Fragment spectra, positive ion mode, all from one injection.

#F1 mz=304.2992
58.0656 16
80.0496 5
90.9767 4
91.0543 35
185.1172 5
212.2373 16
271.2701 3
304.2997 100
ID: Benzododecinium, CCCCCCCCCCCC[N+](C)(C)Cc1ccccc1 or a close isomer (C21H38N, [M]+). Class: Benzene and substituted derivatives. Observed at 614 s.
Peaks: 58.0656 = C3H8N+ | 80.0496 = C5H6N+ | 91.0543 = C7H7+ | 212.2373 = C14H30N+ (C7H8 lost) | 304.2997 = C21H38N+ precursor
Chance of each structure for C21H38N [M]+: Benzododecinium, CCCCCCCCCCCC[N+](C)(C)Cc1ccccc1 0.47 | other 0.53

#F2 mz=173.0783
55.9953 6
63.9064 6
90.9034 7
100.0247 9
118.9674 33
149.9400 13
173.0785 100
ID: Unknown. Observed at 613 s.

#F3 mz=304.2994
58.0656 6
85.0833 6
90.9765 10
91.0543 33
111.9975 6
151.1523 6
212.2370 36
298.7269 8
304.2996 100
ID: Benzododecinium, CCCCCCCCCCCC[N+](C)(C)Cc1ccccc1 or a close isomer (C21H38N, [M]+). Observed at 678 s.
Peaks: 58.0656 = C3H8N+ | 91.0543 = C7H7+ | 212.2370 = C14H30N+ (C7H8 lost) | 304.2996 = C21H38N+ precursor
Chance of each structure for C21H38N [M]+: Benzododecinium, CCCCCCCCCCCC[N+](C)(C)Cc1ccccc1 0.46 | other 0.54

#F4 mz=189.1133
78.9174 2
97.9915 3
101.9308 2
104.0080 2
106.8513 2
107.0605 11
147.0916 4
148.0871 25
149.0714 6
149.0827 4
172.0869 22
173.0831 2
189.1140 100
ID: Composition C10H13N4+; not identified further. May be an in-source fragment. Observed at 704 s.
Peaks: 107.0605 = C6H7N2+ (C4H6N2 lost) | 147.0916 = C9H11N2+ (CH2N2 lost) | 148.0871 = C8H10N3+ (C2H3N lost) | 149.0827 = C7H9N4+ (C3H4 lost) | 172.0869 = C10H10N3+ (NH3 lost) | 173.0831 = C9H9N4+ (CH4 lost) | 189.1140 = C10H13N4+ precursor

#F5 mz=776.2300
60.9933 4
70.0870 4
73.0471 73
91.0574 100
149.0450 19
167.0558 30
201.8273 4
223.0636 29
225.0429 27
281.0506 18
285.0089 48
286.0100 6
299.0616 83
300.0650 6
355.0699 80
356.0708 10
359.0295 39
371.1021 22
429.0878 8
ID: No annotation. Observed at 576 s.

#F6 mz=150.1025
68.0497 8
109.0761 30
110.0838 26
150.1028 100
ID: Composition C8H12N3+; not identified further. Observed at 650 s.
Peaks: 68.0497 = C4H6N+ (C4H6N2 lost) | 109.0761 = C6H9N2+ (C2H3N lost) | 150.1028 = C8H12N3+ precursor

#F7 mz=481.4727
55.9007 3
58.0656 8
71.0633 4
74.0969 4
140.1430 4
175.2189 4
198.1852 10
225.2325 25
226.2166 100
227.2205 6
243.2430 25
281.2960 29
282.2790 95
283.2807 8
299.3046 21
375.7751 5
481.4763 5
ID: C30H61N2O2+; most likely C30H60N2O2 as [M+H]+. No structure assigned. Observed at 581 s.
Peaks: 58.0656 = C3H8N+ | 140.1430 = C9H18N+ | 198.1852 = C12H24NO+ | 225.2325 = C14H29N2+ | 226.2166 = C14H28NO+ | 243.2430 = C14H31N2O+ | 281.2960 = C18H37N2+ | 282.2790 = C18H36NO+ | 481.4763 = C30H61N2O2+ precursor
Chance of each structure for C30H60N2O2 [M+H]+: CCCCCCCCCCCCCCCC(=O)NCCNC(=O)CCCCCCCCCCC (in silico) 0.18 | other 0.82

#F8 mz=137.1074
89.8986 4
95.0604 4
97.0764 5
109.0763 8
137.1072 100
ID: C8H13N2+; most likely C8H12N2 as [M+H]+. No structure assigned. Observed at 689 s.
Peaks: 95.0604 = C5H7N2+ (C3H6 lost) | 97.0764 = C5H9N2+ (C3H4 lost) | 109.0763 = C6H9N2+ (C2H4 lost) | 137.1072 = C8H13N2+ precursor
Chance of each structure for C8H12N2 [M+H]+: 2-Methyl-5-propylpyrazine, CCCc1cnc(C)cn1 0.07 | 2-Methyl-3-propylpyrazine, CCCc1nccnc1C 0.05 | 2-cyclobutyl-1-methylimidazole, Cn1ccnc1C1CCC1 0.05 | other 0.83

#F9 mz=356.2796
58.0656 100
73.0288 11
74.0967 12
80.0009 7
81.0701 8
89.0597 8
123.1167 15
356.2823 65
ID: Unassigned. Observed at 694 s.

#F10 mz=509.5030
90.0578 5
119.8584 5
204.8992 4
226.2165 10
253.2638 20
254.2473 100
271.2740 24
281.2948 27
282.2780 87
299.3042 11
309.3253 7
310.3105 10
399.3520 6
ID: C32H65N2O2+; most likely C32H64N2O2 as [M+H]+. No structure assigned. Observed at 616 s.
Peaks: 226.2165 = C14H28NO+ | 253.2638 = C16H33N2+ | 254.2473 = C16H32NO+ | 271.2740 = C16H35N2O+ | 281.2948 = C18H37N2+ | 310.3105 = C20H40NO+
Chance of each structure for C32H64N2O2 [M+H]+: N-[2-(tetradecanoylamino)ethyl]hexadecanamide, CCCCCCCCCCCCCCCC(=O)NCCNC(=O)CCCCCCCCCCCCC 0.50 | other 0.50

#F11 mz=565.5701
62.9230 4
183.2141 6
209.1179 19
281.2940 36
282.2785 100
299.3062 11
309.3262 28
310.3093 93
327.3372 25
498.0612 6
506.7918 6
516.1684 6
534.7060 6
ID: Unassigned. Observed at 621 s.

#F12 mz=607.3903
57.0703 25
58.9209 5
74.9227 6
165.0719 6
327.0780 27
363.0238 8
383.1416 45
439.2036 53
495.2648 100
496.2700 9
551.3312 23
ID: C38H56O4P+; most likely C38H55O4P as [M+H]+. No structure assigned. Observed at 633 s.
Peaks: 57.0703 = C4H9+ | 327.0780 = C18H16O4P+ | 383.1416 = C22H24O4P+ | 439.2036 = C26H32O4P+ | 495.2648 = C30H40O4P+
Chance of each structure for C38H55O4P [M+H]+: CC(C)(C)c1ccc(OP(=O)(Oc2ccc(C(C)(C)C)cc2C(C)(C)C)Oc2ccc(C(C)(C)C)cc2C(C)(C)C)cc1 (in silico) 0.15 | (2-tert-butylphenyl) bis(2,4-ditert-butylphenyl) phosphate, CC(C)(C)c1ccc(OP(=O)(Oc2ccccc2C(C)(C)C)Oc2ccc(C(C)(C)C)cc2C(C)(C)C)c(C(C)(C)C)c1 0.14 | other 0.71

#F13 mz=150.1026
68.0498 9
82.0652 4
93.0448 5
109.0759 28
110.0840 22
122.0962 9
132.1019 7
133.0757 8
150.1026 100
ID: Composition C8H12N3+; not identified further. Observed at 680 s.
Peaks: 68.0498 = C4H6N+ (C4H6N2 lost) | 82.0652 = C5H8N+ (C3H4N2 lost) | 93.0448 = C5H5N2+ (C3H7N lost) | 109.0759 = C6H9N2+ (C2H3N lost) | 133.0757 = C8H9N2+ (NH3 lost) | 150.1026 = C8H12N3+ precursor

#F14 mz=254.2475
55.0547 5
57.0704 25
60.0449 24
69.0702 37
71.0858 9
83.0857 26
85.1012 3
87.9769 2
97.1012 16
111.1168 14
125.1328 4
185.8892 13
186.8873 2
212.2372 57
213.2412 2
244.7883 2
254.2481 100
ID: Composition C16H32NO+; not identified further. Observed at 705 s.
Peaks: 55.0547 = C4H7+ | 57.0704 = C4H9+ | 60.0449 = C2H6NO+ | 69.0702 = C5H9+ | 71.0858 = C5H11+ | 83.0857 = C6H11+ | 85.1012 = C6H13+ | 97.1012 = C7H13+ | 111.1168 = C8H15+ | 125.1328 = C9H17+ | 212.2372 = C14H30N+ (C2H2O lost) | 254.2481 = C16H32NO+ precursor

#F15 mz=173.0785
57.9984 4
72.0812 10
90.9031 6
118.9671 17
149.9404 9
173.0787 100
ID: Not annotated. Observed at 647 s.

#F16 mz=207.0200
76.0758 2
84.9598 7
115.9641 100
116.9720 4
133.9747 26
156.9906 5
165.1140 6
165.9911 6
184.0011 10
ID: Unknown. Observed at 569 s.

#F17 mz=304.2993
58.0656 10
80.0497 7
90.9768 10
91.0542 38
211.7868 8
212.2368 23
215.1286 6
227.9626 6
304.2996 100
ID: Benzododecinium, CCCCCCCCCCCC[N+](C)(C)Cc1ccccc1 or a close isomer (C21H38N, [M]+). Observed at 647 s.
Peaks: 58.0656 = C3H8N+ | 80.0497 = C5H6N+ | 91.0542 = C7H7+ | 212.2368 = C14H30N+ (C7H8 lost) | 304.2996 = C21H38N+ precursor
Chance of each structure for C21H38N [M]+: Benzododecinium, CCCCCCCCCCCC[N+](C)(C)Cc1ccccc1 0.46 | other 0.54

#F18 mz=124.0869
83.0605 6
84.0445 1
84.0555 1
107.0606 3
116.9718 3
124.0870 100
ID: Composition C6H10N3+; not identified further. Observed at 641 s.
Peaks: 83.0605 = C4H7N2+ (C2H3N lost) | 84.0555 = C3H6N3+ (C3H4 lost) | 107.0606 = C6H7N2+ (NH3 lost) | 124.0870 = C6H10N3+ precursor

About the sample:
Organism or sample type: Mus musculus
Mass spectrometer: Q Exactive
Preparation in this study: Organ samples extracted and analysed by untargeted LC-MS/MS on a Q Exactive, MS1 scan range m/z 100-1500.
Sample metadata: sex: female; material: lung
Data set: ABX 3D Mouse Plates 22-28
